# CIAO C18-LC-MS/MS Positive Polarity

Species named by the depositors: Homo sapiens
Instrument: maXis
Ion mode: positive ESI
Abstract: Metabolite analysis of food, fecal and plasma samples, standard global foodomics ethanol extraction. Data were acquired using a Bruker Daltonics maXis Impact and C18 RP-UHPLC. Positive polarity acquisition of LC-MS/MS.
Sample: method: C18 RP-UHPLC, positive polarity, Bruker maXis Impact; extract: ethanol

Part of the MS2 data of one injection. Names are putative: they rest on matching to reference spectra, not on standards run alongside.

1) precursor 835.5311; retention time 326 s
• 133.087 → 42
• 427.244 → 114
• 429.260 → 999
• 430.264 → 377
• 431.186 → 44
Ion formula C48H76NaO10+; adduct and structure open. (p = 1.00)

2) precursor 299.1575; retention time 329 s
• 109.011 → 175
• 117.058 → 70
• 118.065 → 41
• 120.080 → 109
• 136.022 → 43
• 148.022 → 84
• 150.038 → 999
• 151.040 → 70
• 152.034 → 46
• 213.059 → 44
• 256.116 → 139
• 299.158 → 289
Ion formula C18H23N2S+; adduct and structure open. Likely class: Diazinanes. (p = 1.00).
Annotated peaks: m/z 109.011 C6H5S+; m/z 118.065 C8H8N+; m/z 120.080 C8H10N+; m/z 136.022 C7H6NS+; m/z 148.022 C8H6NS+; m/z 150.038 C8H8NS+; m/z 256.116 C16H18NS+ loss of C2H5N; m/z 299.158 C18H23N2S+ (precursor)

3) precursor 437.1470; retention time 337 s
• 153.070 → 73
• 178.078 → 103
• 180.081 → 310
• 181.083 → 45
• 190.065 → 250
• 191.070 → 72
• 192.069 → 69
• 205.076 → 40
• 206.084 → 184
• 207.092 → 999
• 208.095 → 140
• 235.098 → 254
Neutral formula C22H21ClN6O2 ([M+H]+); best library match Losartan carboxylic acid, SMILES CCCCc1nc(Cl)c(C(=O)O)n1Cc1ccc(-c2ccccc2-c2nn[nH]n2)cc1.
Annotated peaks: m/z 153.070 C12H9+; m/z 180.081 C13H10N+; m/z 190.065 C14H8N+

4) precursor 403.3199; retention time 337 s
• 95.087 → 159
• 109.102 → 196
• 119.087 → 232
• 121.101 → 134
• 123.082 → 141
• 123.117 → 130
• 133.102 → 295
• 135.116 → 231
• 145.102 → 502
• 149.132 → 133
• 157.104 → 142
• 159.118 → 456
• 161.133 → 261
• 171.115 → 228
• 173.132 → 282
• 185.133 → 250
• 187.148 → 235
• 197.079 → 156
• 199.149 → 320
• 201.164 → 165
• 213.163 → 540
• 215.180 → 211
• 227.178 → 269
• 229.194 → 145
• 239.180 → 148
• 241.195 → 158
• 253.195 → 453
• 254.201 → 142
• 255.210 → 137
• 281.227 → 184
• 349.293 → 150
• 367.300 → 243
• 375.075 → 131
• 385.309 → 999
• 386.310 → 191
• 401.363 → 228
Ion formula C26H43O3+; adduct and structure open. Likely class: Steroids and steroid derivatives. (p = 1.00).
Annotated peaks: m/z 95.087 C7H11+; m/z 109.102 C8H13+; m/z 119.087 C9H11+; m/z 121.101 C9H13+; m/z 123.117 C9H15+; m/z 133.102 C10H13+; m/z 135.116 C10H15+; m/z 145.102 C11H13+; m/z 149.132 C11H17+; m/z 159.118 C12H15+; m/z 161.133 C12H17+; m/z 173.132 C13H17+; m/z 185.133 C14H17+; m/z 187.148 C14H19+; m/z 199.149 C15H19+; m/z 201.164 C15H21+; m/z 213.163 C16H21+; m/z 215.180 C16H23+; m/z 229.194 C17H25+; m/z 241.195 C18H25+; m/z 255.210 C19H27+; m/z 349.293 C26H37+ loss of 3 H2O; m/z 367.300 C26H39O+ loss of 2 H2O; m/z 385.309 C26H41O2+ loss of H2O

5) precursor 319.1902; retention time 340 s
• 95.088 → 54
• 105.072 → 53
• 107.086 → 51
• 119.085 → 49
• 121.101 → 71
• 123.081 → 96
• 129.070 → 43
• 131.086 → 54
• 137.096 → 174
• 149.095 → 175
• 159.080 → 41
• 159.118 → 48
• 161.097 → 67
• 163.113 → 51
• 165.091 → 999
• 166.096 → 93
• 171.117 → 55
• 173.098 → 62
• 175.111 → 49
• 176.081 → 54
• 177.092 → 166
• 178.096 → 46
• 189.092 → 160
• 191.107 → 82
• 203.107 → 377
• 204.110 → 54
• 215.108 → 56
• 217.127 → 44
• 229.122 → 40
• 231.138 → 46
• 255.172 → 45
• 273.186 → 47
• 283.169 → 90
C19H27O4+; most likely C19H26O4 as [M+H]+. No structure assigned. (p = 0.93).
Annotated peaks: m/z 107.086 C8H11+; m/z 119.085 C9H11+; m/z 121.101 C9H13+; m/z 129.070 C10H9+; m/z 131.086 C10H11+; m/z 137.096 C9H13O+; m/z 149.095 C10H13O+; m/z 159.080 C11H11O+; m/z 159.118 C12H15+; m/z 161.097 C11H13O+; m/z 163.113 C11H15O+; m/z 165.091 C10H13O2+; m/z 171.117 C13H15+; m/z 173.098 C12H13O+; m/z 175.111 C12H15O+; m/z 177.092 C11H13O2+; m/z 189.092 C12H13O2+; m/z 191.107 C12H15O2+; m/z 203.107 C13H15O2+; m/z 215.108 C14H15O2+; m/z 229.122 C15H17O2+ loss of C4H10O2; m/z 231.138 C15H19O2+ loss of C4H8O2; m/z 273.186 C18H25O2+ loss of CH2O2; m/z 283.169 C19H23O2+ loss of 2 H2O

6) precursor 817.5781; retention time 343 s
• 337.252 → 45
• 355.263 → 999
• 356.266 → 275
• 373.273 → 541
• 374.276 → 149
Best ion formula, uncertain: C48H81O10+. (p = 0.72).
Annotated peaks: m/z 337.252 C24H33O+; m/z 355.263 C24H35O2+; m/z 373.273 C24H37O3+

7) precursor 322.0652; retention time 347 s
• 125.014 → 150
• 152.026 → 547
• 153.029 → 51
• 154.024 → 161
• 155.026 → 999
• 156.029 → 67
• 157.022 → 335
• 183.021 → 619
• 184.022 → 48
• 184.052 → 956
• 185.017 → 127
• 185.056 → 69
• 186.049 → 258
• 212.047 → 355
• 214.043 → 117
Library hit: Clopidogrel; C16H16ClNO2S; [M+H]+; COC(=O)C(c1ccccc1Cl)N1CCc2sccc2C1.
Annotated peaks: m/z 125.014 C7H6Cl+ chlorobenzyl; m/z 152.026 C8H7ClN+; m/z 155.026 C8H8ClO+; m/z 183.021 C9H8ClO2+ (piece *C(C(=O)OC)c1ccccc1Cl); m/z 184.052 C9H11ClNO+; m/z 185.017 C12H6Cl+; m/z 212.047 C10H11ClNO2+; m/z 214.043 C13H9ClN+

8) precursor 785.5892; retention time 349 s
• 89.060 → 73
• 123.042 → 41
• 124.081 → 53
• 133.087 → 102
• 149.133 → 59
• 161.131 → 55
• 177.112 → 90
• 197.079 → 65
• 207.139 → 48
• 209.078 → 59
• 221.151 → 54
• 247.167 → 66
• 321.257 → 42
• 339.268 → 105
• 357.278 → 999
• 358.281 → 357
Ion formula C48H81O8+; adduct and structure open. (p = 0.96).
Annotated peaks: m/z 149.133 C11H17+; m/z 207.139 C13H19O2+; m/z 321.257 C24H33+; m/z 339.268 C24H35O+; m/z 357.278 C24H37O2+

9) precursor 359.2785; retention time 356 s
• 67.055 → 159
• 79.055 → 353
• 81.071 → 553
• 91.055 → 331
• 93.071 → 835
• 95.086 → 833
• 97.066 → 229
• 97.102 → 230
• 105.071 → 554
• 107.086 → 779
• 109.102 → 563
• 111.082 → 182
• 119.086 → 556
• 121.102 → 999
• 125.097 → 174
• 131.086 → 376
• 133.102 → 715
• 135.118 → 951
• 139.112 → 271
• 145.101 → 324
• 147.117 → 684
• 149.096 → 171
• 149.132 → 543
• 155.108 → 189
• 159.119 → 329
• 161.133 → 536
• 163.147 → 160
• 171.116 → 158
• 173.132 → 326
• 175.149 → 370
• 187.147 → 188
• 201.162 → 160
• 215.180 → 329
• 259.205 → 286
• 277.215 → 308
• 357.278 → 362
C20H39O5+; most likely C20H38O5 as [M+H]+. No structure assigned. (p = 0.96).
Annotated peaks: m/z 67.055 C5H7+; m/z 79.055 C6H7+; m/z 81.071 C6H9+; m/z 91.055 C7H7+; m/z 93.071 C7H9+; m/z 95.086 C7H11+; m/z 97.066 C6H9O+; m/z 97.102 C7H13+; m/z 105.071 C8H9+; m/z 107.086 C8H11+; m/z 109.102 C8H13+; m/z 111.082 C7H11O+; m/z 119.086 C9H11+; m/z 121.102 C9H13+; m/z 125.097 C8H13O+; m/z 131.086 C10H11+; m/z 133.102 C10H13+; m/z 135.118 C10H15+; m/z 139.112 C9H15O+; m/z 145.101 C11H13+; m/z 147.117 C11H15+; m/z 149.096 C10H13O+; m/z 149.132 C11H17+; m/z 155.108 C9H15O2+; m/z 159.119 C12H15+; m/z 161.133 C12H17+; m/z 173.132 C13H17+; m/z 175.149 C13H19+; m/z 187.147 C14H19+; m/z 259.205 C18H27O+; m/z 277.215 C18H29O2+ loss of C2H10O3

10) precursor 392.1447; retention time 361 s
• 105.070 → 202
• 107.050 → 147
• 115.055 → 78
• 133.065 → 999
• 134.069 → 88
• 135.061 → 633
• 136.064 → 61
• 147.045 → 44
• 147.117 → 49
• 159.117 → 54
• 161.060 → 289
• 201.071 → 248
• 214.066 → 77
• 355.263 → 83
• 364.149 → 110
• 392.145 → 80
Ion formula C24H20F2NO2+; adduct and structure open. Likely class: Lactams. (p = 1.00).
Annotated peaks: m/z 147.045 C9H7O2+; m/z 159.117 C12H15+; m/z 161.060 C10H9O2+; m/z 364.149 C23H20F2NO+ loss of CO; m/z 392.145 C24H20F2NO2+ (precursor)

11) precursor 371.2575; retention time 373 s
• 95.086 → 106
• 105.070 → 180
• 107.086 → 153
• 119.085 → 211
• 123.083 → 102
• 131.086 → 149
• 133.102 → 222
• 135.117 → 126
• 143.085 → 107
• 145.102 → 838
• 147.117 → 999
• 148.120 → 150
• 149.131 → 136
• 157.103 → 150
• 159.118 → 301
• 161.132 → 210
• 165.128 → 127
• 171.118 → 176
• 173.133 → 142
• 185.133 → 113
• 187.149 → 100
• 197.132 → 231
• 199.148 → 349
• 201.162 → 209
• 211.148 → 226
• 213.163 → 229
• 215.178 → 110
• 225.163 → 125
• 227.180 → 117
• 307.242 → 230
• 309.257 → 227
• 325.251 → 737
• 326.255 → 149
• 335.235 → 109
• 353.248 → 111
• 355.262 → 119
Ion formula C24H35O3+; adduct and structure open. Likely class: Steroids and steroid derivatives. (p = 1.00).
Ranked candidates for C24H34O3 [M+H]+: CC(CCC(=O)O)C1CCC2C3C=CC4C=CCCC4(C)C3CC(=O)C12C (in silico), p=0.10; 3-Oxo-5beta-chola-8(14),11-dien-24-oic Acid, CC(CCC(=O)O)C1CCC2=C3CCC4CC(=O)CCC4(C)C3C=CC21C, p=0.04; none of these, p=0.86
Annotated peaks: m/z 95.086 C7H11+; m/z 105.070 C8H9+; m/z 107.086 C8H11+; m/z 119.085 C9H11+; m/z 131.086 C10H11+; m/z 133.102 C10H13+; m/z 135.117 C10H15+; m/z 143.085 C11H11+; m/z 145.102 C11H13+; m/z 147.117 C11H15+; m/z 157.103 C12H13+; m/z 159.118 C12H15+; m/z 161.132 C12H17+; m/z 165.128 C11H17O+; m/z 171.118 C13H15+; m/z 173.133 C13H17+; m/z 185.133 C14H17+; m/z 187.149 C14H19+; m/z 197.132 C15H17+; m/z 199.148 C15H19+; m/z 211.148 C16H19+; m/z 213.163 C16H21+; m/z 225.163 C17H21+; m/z 227.180 C17H23+; m/z 307.242 C23H31+ loss of CH2O2 + H2O; m/z 309.257 C23H33+ loss of CH2O3; m/z 353.248 C24H33O2+ loss of H2O

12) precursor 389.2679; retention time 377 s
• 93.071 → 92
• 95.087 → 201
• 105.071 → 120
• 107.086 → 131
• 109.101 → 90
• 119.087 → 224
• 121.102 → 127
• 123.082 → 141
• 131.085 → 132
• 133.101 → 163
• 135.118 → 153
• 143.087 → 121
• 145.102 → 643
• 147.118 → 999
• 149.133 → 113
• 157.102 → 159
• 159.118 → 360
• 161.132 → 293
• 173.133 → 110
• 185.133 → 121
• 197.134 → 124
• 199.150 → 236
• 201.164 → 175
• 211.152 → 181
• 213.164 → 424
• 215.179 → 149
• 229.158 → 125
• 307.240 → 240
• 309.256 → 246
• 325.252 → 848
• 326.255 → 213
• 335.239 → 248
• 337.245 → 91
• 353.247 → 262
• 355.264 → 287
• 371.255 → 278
Ion formula C24H37O4+; adduct and structure open. Likely class: Steroids and steroid derivatives. (p = 1.00).
Annotated peaks: m/z 93.071 C7H9+; m/z 95.087 C7H11+; m/z 105.071 C8H9+; m/z 107.086 C8H11+; m/z 109.101 C8H13+; m/z 119.087 C9H11+; m/z 121.102 C9H13+; m/z 131.085 C10H11+; m/z 133.101 C10H13+; m/z 135.118 C10H15+; m/z 143.087 C11H11+; m/z 145.102 C11H13+; m/z 147.118 C11H15+; m/z 149.133 C11H17+; m/z 157.102 C12H13+; m/z 159.118 C12H15+; m/z 161.132 C12H17+; m/z 173.133 C13H17+; m/z 185.133 C14H17+; m/z 197.134 C15H17+; m/z 199.150 C15H19+; m/z 201.164 C15H21+; m/z 213.164 C16H21+; m/z 215.179 C16H23+; m/z 229.158 C16H21O+; m/z 307.240 C23H31+ loss of CH6O4; m/z 309.256 C23H33+ loss of CH4O4; m/z 325.252 C23H33O+ loss of CH2O2 + H2O; m/z 335.239 C24H31O+ loss of 3 H2O; m/z 353.247 C24H33O2+ loss of 2 H2O

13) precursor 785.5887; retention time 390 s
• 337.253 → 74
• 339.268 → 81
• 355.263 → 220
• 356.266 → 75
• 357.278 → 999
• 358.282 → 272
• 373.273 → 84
Ion formula C48H81O8+; adduct and structure open. Likely class: Steroids and steroid derivatives. (p = 1.00).
Ranked candidates for C24H40O4 [2M+H]+: Deoxycholic acid, CC(CCC(=O)O)C1CCC2C3CCC4CC(O)CCC4(C)C3CC(O)C12C, p=0.30; ChenoDeoxyCholic acid, CC(CCC(=O)O)C1CCC2C3C(O)CC4CC(O)CCC4(C)C3CCC12C, p=0.13; Hyodeoxycholic acid, CC(CCC(=O)O)C1CCC2C3CC(O)C4CC(O)CCC4(C)C3CCC12C, p=0.05; CC(CCC(=O)O)C1CCC2C3CCC4CC(O)CCC4(C)C3C(O)CC12C, p=0.04; 1beta,3alpha-Dihydroxy-5beta-cholan-24-oic Acid, CC(CCC(=O)O)C1CCC2C3CCC4CC(O)CC(O)C4(C)C3CCC12C, p=0.03; none of these, p=0.45
Annotated peaks: m/z 337.253 C24H33O+; m/z 339.268 C24H35O+; m/z 355.263 C24H35O2+; m/z 357.278 C24H37O2+; m/z 373.273 C24H37O3+

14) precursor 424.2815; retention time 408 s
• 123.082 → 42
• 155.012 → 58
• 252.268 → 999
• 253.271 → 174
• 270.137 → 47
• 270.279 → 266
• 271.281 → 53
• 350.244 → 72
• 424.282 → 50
Level 3: related to LPE O-16:1, with -CH2 (-14.0157 Da). So [M+H]+ of C20H42NO6P. The scaffold is a hypothesis.
Annotated peaks: m/z 155.012 C3H8O5P+; m/z 252.268 C17H34N+; m/z 270.279 C17H36NO+; m/z 350.244 C17H37NO4P+ loss of C3H6O2; m/z 424.282 C20H43NO6P+ (precursor)

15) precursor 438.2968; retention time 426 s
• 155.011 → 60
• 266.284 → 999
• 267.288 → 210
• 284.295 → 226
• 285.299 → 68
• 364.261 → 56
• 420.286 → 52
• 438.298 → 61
C21H44NO6P, seen as [M+H]+: LPE O-16:1. Class: ether lysophosphatidylethanolamine.
Annotated peaks: m/z 155.011 C3H8O5P+; m/z 266.284 C18H36N+; m/z 284.295 C18H38NO+; m/z 364.261 C18H39NO4P+ loss of C3H6O2; m/z 420.286 C21H43NO5P+ loss of H2O; m/z 438.298 C21H45NO6P+ (precursor)

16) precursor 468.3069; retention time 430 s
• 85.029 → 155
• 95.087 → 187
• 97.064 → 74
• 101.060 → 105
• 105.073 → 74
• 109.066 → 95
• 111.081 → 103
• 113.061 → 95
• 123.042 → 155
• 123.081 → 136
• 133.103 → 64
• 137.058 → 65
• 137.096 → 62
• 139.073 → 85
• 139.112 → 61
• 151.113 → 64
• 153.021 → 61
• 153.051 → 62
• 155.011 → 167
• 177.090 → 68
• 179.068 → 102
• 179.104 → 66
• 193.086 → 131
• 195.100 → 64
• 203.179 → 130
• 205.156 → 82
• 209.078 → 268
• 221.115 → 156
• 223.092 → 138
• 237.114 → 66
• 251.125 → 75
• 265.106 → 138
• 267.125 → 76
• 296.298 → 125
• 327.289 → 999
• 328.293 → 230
[M+H]+ of LPE 17:0, C22H46NO7P (rule-based lipid annotation).
Annotated peaks: m/z 85.029 C4H5O2+; m/z 95.087 C7H11+; m/z 97.064 C6H9O+; m/z 101.060 C5H9O2+; m/z 109.066 C7H9O+; m/z 111.081 C7H11O+; m/z 113.061 C6H9O2+; m/z 133.103 C10H13+; m/z 137.096 C9H13O+; m/z 139.112 C9H15O+; m/z 151.113 C10H15O+; m/z 155.011 C3H8O5P+; m/z 177.090 C11H13O2+; m/z 193.086 C11H13O3+; m/z 195.100 C11H15O3+; m/z 203.179 C15H23+; m/z 237.114 C13H17O4+; m/z 296.298 C19H38NO+; m/z 327.289 C20H39O3+

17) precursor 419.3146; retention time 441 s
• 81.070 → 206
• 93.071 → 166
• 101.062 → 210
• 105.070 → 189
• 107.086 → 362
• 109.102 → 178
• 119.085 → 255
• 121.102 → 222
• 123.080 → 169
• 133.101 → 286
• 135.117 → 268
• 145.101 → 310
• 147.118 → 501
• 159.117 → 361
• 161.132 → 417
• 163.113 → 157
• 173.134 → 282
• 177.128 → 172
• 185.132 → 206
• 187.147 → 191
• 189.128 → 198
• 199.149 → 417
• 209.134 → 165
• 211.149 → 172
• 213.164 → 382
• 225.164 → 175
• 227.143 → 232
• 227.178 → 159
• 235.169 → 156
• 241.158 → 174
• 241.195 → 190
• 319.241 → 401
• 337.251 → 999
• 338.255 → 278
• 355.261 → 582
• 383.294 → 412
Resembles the [M+H]+ spectrum of 3a,7k-chenodeoxy-cholic-acid (CC(CCC(=O)O)C1CCC2C3C(=O)CC4CC(O)CCC4(C)C3CCC12C, m/z 391.2843); the precursor differs by +C2H4. So [M+H]+ of C26H42O4. The link is tentative.
Annotated peaks: m/z 81.070 C6H9+; m/z 93.071 C7H9+; m/z 105.070 C8H9+; m/z 107.086 C8H11+; m/z 109.102 C8H13+; m/z 119.085 C9H11+; m/z 121.102 C9H13+; m/z 133.101 C10H13+; m/z 135.117 C10H15+; m/z 145.101 C11H13+; m/z 147.118 C11H15+; m/z 159.117 C12H15+; m/z 161.132 C12H17+; m/z 173.134 C13H17+; m/z 185.132 C14H17+; m/z 187.147 C14H19+; m/z 199.149 C15H19+; m/z 209.134 C16H17+; m/z 211.149 C16H19+; m/z 213.164 C16H21+; m/z 225.164 C17H21+; m/z 227.143 C16H19O+; m/z 235.169 C15H23O2+; m/z 241.195 C18H25+; m/z 319.241 C24H31+; m/z 337.251 C24H33O+ loss of C2H10O3; m/z 355.261 C24H35O2+ loss of C2H8O2; m/z 383.294 C26H39O2+ loss of 2 H2O

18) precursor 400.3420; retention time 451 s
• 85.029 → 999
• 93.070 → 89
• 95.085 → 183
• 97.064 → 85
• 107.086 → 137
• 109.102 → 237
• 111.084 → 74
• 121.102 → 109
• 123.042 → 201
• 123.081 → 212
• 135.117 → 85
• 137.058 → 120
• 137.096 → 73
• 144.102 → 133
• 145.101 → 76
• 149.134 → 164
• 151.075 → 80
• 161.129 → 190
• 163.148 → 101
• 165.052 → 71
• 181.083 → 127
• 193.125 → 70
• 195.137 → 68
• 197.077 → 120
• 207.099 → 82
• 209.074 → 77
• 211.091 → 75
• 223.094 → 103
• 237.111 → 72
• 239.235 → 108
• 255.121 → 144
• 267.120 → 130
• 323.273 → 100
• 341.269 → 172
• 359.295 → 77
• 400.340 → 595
Fragments are those of a acylcarnitine. Mass fits CAR 16:0, C23H45NO4, as [M+H]+.
Annotated peaks: m/z 85.029 C4H5O2+; m/z 93.070 C7H9+; m/z 95.085 C7H11+; m/z 97.064 C6H9O+; m/z 107.086 C8H11+; m/z 109.102 C8H13+; m/z 121.102 C9H13+; m/z 135.117 C10H15+; m/z 137.096 C9H13O+; m/z 144.102 C7H14NO2+; m/z 145.101 C11H13+; m/z 149.134 C11H17+; m/z 151.075 C9H11O2+; m/z 163.148 C12H19+; m/z 341.269 C20H37O4+ loss of C3H9N; m/z 400.340 C23H46NO4+ (precursor)
